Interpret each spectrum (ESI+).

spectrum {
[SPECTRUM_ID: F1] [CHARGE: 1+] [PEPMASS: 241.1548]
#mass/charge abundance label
111.092 3
112.076 26 C6H10NO+
122.096 30 C8H12N+
123.080 6 C8H11O+
123.117 1
124.120 1
130.086 8 C6H12NO2+
139.123 6 C8H15N2+
140.107 39 C8H14NO+
141.091 1
142.086 5 C7H12NO2+ (C5H9NO lost)
154.123 1
164.107 14 C10H14NO+ (C2H7NO2 lost)
164.151 4
169.142 1
181.134 52 C10H17N2O+ (C2H4O2 lost)
181.158 2
182.118 22 C10H16NO2+ (C2H5NO lost)
182.163 5
183.157 1
199.144 100 C10H19N2O2+ (C2H2O lost)
200.128 2
223.144 17 C12H19N2O2+ (H2O lost)
223.189 1
}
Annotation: Composition C12H21N2O3+; not identified further. Elutes at 1917 s.

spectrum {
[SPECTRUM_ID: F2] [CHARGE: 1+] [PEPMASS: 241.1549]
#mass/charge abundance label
111.091 3
112.075 29 C6H10NO+
122.096 32 C8H12N+
123.080 8 C8H11O+
123.117 1
124.076 2
130.086 7 C6H12NO2+
139.123 7 C8H15N2+
140.107 39 C8H14NO+
141.091 1
142.086 5 C7H12NO2+ (C5H9NO lost)
154.122 2
164.107 14 C10H14NO+ (C2H7NO2 lost)
164.151 5
181.134 56 C10H17N2O+ (C2H4O2 lost)
181.158 2
182.117 23 C10H16NO2+ (C2H5NO lost)
182.163 5
183.157 1
199.144 100 C10H19N2O2+ (C2H2O lost)
200.128 2
223.144 15 C12H19N2O2+ (H2O lost)
223.187 1
}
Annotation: Composition C12H21N2O3+; not identified further. Elutes at 1918 s.

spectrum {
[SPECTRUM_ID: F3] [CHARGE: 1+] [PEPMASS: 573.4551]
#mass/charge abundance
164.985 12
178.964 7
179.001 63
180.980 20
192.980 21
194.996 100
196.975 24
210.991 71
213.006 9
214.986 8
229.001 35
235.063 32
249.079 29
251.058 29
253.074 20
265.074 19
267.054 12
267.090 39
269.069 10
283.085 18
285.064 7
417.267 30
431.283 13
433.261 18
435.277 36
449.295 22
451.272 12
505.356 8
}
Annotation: Not annotated. Elutes at 1921 s.

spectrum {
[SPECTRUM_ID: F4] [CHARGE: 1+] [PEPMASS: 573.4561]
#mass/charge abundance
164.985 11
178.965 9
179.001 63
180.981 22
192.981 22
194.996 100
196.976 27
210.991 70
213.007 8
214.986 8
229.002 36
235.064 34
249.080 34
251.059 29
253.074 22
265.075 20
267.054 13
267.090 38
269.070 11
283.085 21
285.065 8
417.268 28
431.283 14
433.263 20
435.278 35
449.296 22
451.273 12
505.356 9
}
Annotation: No annotation. Elutes at 1922 s.

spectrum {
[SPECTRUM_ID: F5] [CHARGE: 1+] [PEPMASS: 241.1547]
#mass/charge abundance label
111.092 4
112.076 28 C6H10NO+
122.097 33 C8H12N+
123.081 7 C8H11O+
124.076 1
124.120 2
130.087 7 C6H12NO2+
139.123 7 C8H15N2+
140.107 42 C8H14NO+
141.092 1
142.087 5 C7H12NO2+ (C5H9NO lost)
154.123 2
164.107 12 C10H14NO+ (C2H7NO2 lost)
164.152 4
169.143 1
181.134 55 C10H17N2O+ (C2H4O2 lost)
182.118 24 C10H16NO2+ (C2H5NO lost)
182.163 6
183.158 2
199.145 100 C10H19N2O2+ (C2H2O lost)
200.128 1
223.145 19 C12H19N2O2+ (H2O lost)
}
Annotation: Composition C12H21N2O3+; not identified further. Elutes at 1923 s.

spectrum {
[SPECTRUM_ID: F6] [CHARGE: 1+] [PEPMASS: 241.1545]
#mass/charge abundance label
111.092 4
112.076 29 C6H10NO+
122.096 30 C8H12N+
123.080 6 C8H11O+
124.076 1
124.120 2
130.086 7 C6H12NO2+
139.123 6 C8H15N2+
140.107 40 C8H14NO+
141.091 1
142.086 6 C7H12NO2+ (C5H9NO lost)
154.123 1
164.107 14 C10H14NO+ (C2H7NO2 lost)
164.152 5
181.134 53 C10H17N2O+ (C2H4O2 lost)
181.158 2
182.118 24 C10H16NO2+ (C2H5NO lost)
182.163 5
199.144 100 C10H19N2O2+ (C2H2O lost)
200.128 2
223.144 17 C12H19N2O2+ (H2O lost)
223.188 2
224.129 1
}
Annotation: Composition C12H21N2O3+; not identified further. Elutes at 1924 s.

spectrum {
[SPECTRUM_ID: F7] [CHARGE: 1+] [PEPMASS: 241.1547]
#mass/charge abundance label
111.092 4
112.076 28 C6H10NO+
122.096 32 C8H12N+
123.080 7 C8H11O+
123.117 1
124.076 2
124.120 2
130.086 8 C6H12NO2+
139.123 5 C8H15N2+
140.107 41 C8H14NO+
141.091 1
142.087 4 C7H12NO2+ (C5H9NO lost)
154.123 2
164.107 14 C10H14NO+ (C2H7NO2 lost)
164.152 4
171.121 1
181.134 54 C10H17N2O+ (C2H4O2 lost)
181.158 2
182.118 24 C10H16NO2+ (C2H5NO lost)
182.162 5
183.158 1
199.144 100 C10H19N2O2+ (C2H2O lost)
200.128 2
223.144 17 C12H19N2O2+ (H2O lost)
223.189 1
224.128 1
}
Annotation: Composition C12H21N2O3+; not identified further. Elutes at 1925 s.

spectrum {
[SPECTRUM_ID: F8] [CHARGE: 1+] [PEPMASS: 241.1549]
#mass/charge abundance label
111.091 3
112.075 27 C6H10NO+
122.096 33 C8H12N+
123.080 7 C8H11O+
124.075 1
124.120 1
130.086 7 C6H12NO2+
139.123 5 C8H15N2+
140.107 42 C8H14NO+
141.091 1
142.086 6 C7H12NO2+ (C5H9NO lost)
154.122 2
164.107 14 C10H14NO+ (C2H7NO2 lost)
164.151 4
181.133 52 C10H17N2O+ (C2H4O2 lost)
181.178 1
182.117 24 C10H16NO2+ (C2H5NO lost)
182.162 6
183.157 1
199.144 100 C10H19N2O2+ (C2H2O lost)
200.128 2
223.144 17 C12H19N2O2+ (H2O lost)
223.187 2
}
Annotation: Composition C12H21N2O3+; not identified further. Elutes at 1931 s.

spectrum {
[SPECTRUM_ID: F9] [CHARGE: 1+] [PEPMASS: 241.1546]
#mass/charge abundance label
111.091 3
112.075 27 C6H10NO+
122.096 31 C8H12N+
123.080 6 C8H11O+
124.076 1
124.120 2
130.086 8 C6H12NO2+
138.092 1
139.123 5 C8H15N2+
140.107 39 C8H14NO+
142.086 5 C7H12NO2+ (C5H9NO lost)
154.123 1
164.107 11 C10H14NO+ (C2H7NO2 lost)
164.151 4
171.121 1
181.133 55 C10H17N2O+ (C2H4O2 lost)
181.158 2
181.179 1
182.117 23 C10H16NO2+ (C2H5NO lost)
182.162 6
183.157 1
199.144 100 C10H19N2O2+ (C2H2O lost)
200.128 2
223.144 18 C12H19N2O2+ (H2O lost)
223.188 1
}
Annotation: Composition C12H21N2O3+; not identified further. Elutes at 1932 s.

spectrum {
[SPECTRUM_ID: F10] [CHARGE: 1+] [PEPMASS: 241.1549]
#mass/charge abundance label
111.091 3
112.075 27 C6H10NO+
122.096 30 C8H12N+
123.080 6 C8H11O+
124.120 2
130.086 7 C6H12NO2+
139.123 6 C8H15N2+
140.107 42 C8H14NO+
142.086 4 C7H12NO2+ (C5H9NO lost)
154.123 2
163.148 1
164.107 13 C10H14NO+ (C2H7NO2 lost)
164.151 3
170.117 1
181.133 53 C10H17N2O+ (C2H4O2 lost)
182.117 22 C10H16NO2+ (C2H5NO lost)
182.162 5
183.157 1
199.144 100 C10H19N2O2+ (C2H2O lost)
200.127 2
223.143 18 C12H19N2O2+ (H2O lost)
223.188 1
224.128 1
}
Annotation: Composition C12H21N2O3+; not identified further. Elutes at 1932 s.

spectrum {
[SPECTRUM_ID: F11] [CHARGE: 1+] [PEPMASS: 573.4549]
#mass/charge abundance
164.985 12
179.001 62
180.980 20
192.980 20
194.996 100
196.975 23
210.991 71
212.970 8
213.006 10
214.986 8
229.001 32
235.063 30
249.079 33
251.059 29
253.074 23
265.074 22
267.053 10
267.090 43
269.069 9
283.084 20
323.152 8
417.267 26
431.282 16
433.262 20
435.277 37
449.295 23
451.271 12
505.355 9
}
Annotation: No annotation. Elutes at 1933 s.

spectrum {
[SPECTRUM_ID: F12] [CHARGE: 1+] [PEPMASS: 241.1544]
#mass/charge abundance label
111.091 4
112.075 27 C6H10NO+
112.112 1
122.096 31 C8H12N+
123.080 6 C8H11O+
123.117 1
124.076 1
124.120 1
130.086 8 C6H12NO2+
138.091 1
139.123 6 C8H15N2+
140.107 39 C8H14NO+
142.086 4 C7H12NO2+ (C5H9NO lost)
154.122 2
164.107 14 C10H14NO+ (C2H7NO2 lost)
164.151 4
171.120 1
181.133 52 C10H17N2O+ (C2H4O2 lost)
182.117 24 C10H16NO2+ (C2H5NO lost)
182.163 4
199.144 100 C10H19N2O2+ (C2H2O lost)
200.128 2
223.144 17 C12H19N2O2+ (H2O lost)
224.128 1
}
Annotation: Ion C12H21N2O3+, likely [M+H]+ of C12H20N2O3; structure open. Elutes at 1938 s.

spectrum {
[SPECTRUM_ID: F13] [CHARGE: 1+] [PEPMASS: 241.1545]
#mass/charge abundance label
111.092 4
112.076 28 C6H10NO+
112.112 1
122.096 33 C8H12N+
123.080 6 C8H11O+
123.117 1
124.120 1
130.086 7 C6H12NO2+
139.123 6 C8H15N2+
140.107 41 C8H14NO+
141.091 1
142.086 5 C7H12NO2+ (C5H9NO lost)
154.123 2
163.148 1
164.107 14 C10H14NO+ (C2H7NO2 lost)
164.152 4
171.120 1
181.134 56 C10H17N2O+ (C2H4O2 lost)
181.158 1
181.178 2
182.118 24 C10H16NO2+ (C2H5NO lost)
182.162 7
183.158 2
199.144 100 C10H19N2O2+ (C2H2O lost)
200.128 2
223.144 19 C12H19N2O2+ (H2O lost)
223.188 1
224.129 1
}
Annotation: Ion C12H21N2O3+, likely [M+H]+ of C12H20N2O3; structure open. Elutes at 1939 s.

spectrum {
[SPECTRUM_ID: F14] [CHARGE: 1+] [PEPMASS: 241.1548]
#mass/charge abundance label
111.092 4
112.076 27 C6H10NO+
112.113 1
113.079 1
122.097 29 C8H12N+
123.081 6 C8H11O+
124.076 1
124.121 1
130.087 8 C6H12NO2+
139.123 5 C8H15N2+
140.107 37 C8H14NO+
141.091 1
142.087 5 C7H12NO2+ (C5H9NO lost)
154.123 2
163.148 1
164.108 13 C10H14NO+ (C2H7NO2 lost)
164.152 5
171.121 1
181.134 53 C10H17N2O+ (C2H4O2 lost)
181.155 2
182.118 23 C10H16NO2+ (C2H5NO lost)
182.163 6
183.157 2
199.145 100 C10H19N2O2+ (C2H2O lost)
200.129 2
223.145 15 C12H19N2O2+ (H2O lost)
}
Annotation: Ion C12H21N2O3+, likely [M+H]+ of C12H20N2O3; structure open. Elutes at 1940 s.

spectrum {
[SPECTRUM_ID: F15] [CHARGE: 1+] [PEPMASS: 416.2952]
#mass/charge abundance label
138.128 11 C9H16N+
157.101 8 C12H13+
195.116 6 C15H15+
197.132 6 C15H17+
209.132 9 C16H17+
235.148 22 C18H19+
237.164 10 C18H21+
244.169 20 C16H22NO+
249.163 12 C19H21+
251.179 14 C19H23+
256.169 13 C17H22NO+
261.164 8 C20H21+
263.143 27 C19H19O+
277.158 9 C20H21O+
279.175 6 C20H23O+
304.169 7 C21H22NO+
306.185 58 C21H24NO+
308.201 7 C21H26NO+
310.216 14 C21H28NO+
312.232 15 C21H30NO+
318.220 11 C23H28N+ (C6H10O lost)
346.216 100 C24H28NO+ (C5H10 lost)
360.232 8 C25H30NO+ (C4H8 lost)
362.247 39 C25H32NO+ (C4H6 lost)
371.273 15 C28H35+ (CH3NO lost)
374.247 8 C26H32NO+ (C3H6 lost)
388.300 30 C28H38N+ (CO lost)
398.283 9 C29H36N+ (H2O lost)
}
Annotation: Ion formula probably C29H38NO+. Elutes at 1943 s.

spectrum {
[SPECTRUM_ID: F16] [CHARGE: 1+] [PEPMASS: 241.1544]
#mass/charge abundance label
111.092 4
112.076 30 C6H10NO+
122.097 30 C8H12N+
123.081 6 C8H11O+
123.117 1
124.120 2
130.086 7 C6H12NO2+
139.123 6 C8H15N2+
140.107 37 C8H14NO+
141.091 2
142.086 6 C7H12NO2+ (C5H9NO lost)
153.147 1
154.123 2
164.107 14 C10H14NO+ (C2H7NO2 lost)
164.152 4
171.121 1
181.134 55 C10H17N2O+ (C2H4O2 lost)
182.118 22 C10H16NO2+ (C2H5NO lost)
182.163 5
183.158 1
199.144 100 C10H19N2O2+ (C2H2O lost)
200.128 2
223.145 17 C12H19N2O2+ (H2O lost)
223.187 1
}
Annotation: Ion C12H21N2O3+, likely [M+H]+ of C12H20N2O3; structure open. Elutes at 1945 s.

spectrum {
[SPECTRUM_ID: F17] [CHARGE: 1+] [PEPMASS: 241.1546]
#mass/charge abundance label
111.092 4
112.076 29 C6H10NO+
122.096 31 C8H12N+
123.080 5 C8H11O+
123.117 1
124.076 1
124.120 1
130.086 7 C6H12NO2+
139.123 6 C8H15N2+
140.107 38 C8H14NO+
141.091 1
142.086 4
154.123 2
164.107 14 C10H14NO+ (C2H7NO2 lost)
164.151 4
171.120 1
181.134 52 C10H17N2O+ (C2H4O2 lost)
182.118 22 C10H16NO2+ (C2H5NO lost)
182.163 5
183.158 2
199.144 100 C10H19N2O2+ (C2H2O lost)
200.128 1
223.144 18 C12H19N2O2+ (H2O lost)
223.189 1
}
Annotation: Composition C12H21N2O3+; not identified further. Elutes at 1947 s.

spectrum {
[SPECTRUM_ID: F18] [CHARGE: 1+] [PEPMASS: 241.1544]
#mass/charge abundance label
111.092 4
112.076 27 C6H10NO+
114.091 1
122.096 31 C8H12N+
123.080 6 C8H11O+
123.117 1
124.076 2
124.120 1
130.086 7 C6H12NO2+
139.123 7 C8H15N2+
140.107 40 C8H14NO+
141.091 1
142.086 6 C7H12NO2+ (C5H9NO lost)
154.123 2
163.149 1
164.107 14 C10H14NO+ (C2H7NO2 lost)
164.152 4
171.121 1
181.134 54 C10H17N2O+ (C2H4O2 lost)
181.158 1
182.118 24 C10H16NO2+ (C2H5NO lost)
182.162 4
199.144 100 C10H19N2O2+ (C2H2O lost)
200.128 2
223.144 18 C12H19N2O2+ (H2O lost)
223.188 1
}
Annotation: Composition C12H21N2O3+; not identified further. Elutes at 1952 s.

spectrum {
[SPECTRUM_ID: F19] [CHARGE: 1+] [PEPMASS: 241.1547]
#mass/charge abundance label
111.092 3
112.076 28 C6H10NO+
113.079 1
122.096 32 C8H12N+
123.080 7 C8H11O+
123.117 1
124.120 2
130.086 8 C6H12NO2+
139.123 6 C8H15N2+
140.107 38 C8H14NO+
142.086 5 C7H12NO2+ (C5H9NO lost)
154.123 2
163.148 1
164.107 14 C10H14NO+ (C2H7NO2 lost)
164.151 5
181.134 53 C10H17N2O+ (C2H4O2 lost)
181.158 2
182.117 23 C10H16NO2+ (C2H5NO lost)
182.163 4
183.158 2
199.144 100 C10H19N2O2+ (C2H2O lost)
200.129 1
223.144 16 C12H19N2O2+ (H2O lost)
}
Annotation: Composition C12H21N2O3+; not identified further. Elutes at 1953 s.

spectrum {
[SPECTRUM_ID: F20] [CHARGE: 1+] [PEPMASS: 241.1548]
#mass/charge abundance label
111.092 4
112.076 26 C6H10NO+
122.096 33 C8H12N+
123.080 7 C8H11O+
124.076 2
124.120 2
130.086 8 C6H12NO2+
139.123 6 C8H15N2+
140.107 39 C8H14NO+
141.091 1
142.086 6 C7H12NO2+ (C5H9NO lost)
153.147 1
154.123 1
163.148 1
164.107 14 C10H14NO+ (C2H7NO2 lost)
164.152 5
171.121 1
181.134 55 C10H17N2O+ (C2H4O2 lost)
182.118 25 C10H16NO2+ (C2H5NO lost)
182.162 5
183.157 1
199.144 100 C10H19N2O2+ (C2H2O lost)
200.128 1
223.144 17 C12H19N2O2+ (H2O lost)
223.187 2
}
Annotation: Composition C12H21N2O3+; not identified further. Elutes at 1954 s.

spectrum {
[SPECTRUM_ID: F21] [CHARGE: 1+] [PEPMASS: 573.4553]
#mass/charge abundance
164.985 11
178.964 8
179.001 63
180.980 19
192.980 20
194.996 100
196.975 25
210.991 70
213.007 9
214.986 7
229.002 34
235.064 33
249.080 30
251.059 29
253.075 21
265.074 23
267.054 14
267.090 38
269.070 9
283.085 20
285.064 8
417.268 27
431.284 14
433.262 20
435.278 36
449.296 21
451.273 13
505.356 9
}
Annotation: Unknown. Elutes at 1956 s.

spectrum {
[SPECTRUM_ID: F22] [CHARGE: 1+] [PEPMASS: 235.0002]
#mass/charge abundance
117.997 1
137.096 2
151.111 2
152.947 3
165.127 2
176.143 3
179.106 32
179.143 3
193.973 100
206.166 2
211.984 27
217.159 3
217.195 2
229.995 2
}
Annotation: No annotation. Elutes at 1957 s.

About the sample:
Organism or sample type: Actinomycetes
Extract: ethyl acetate
Data set: T ISH SEVEN STRAIN MODELLING
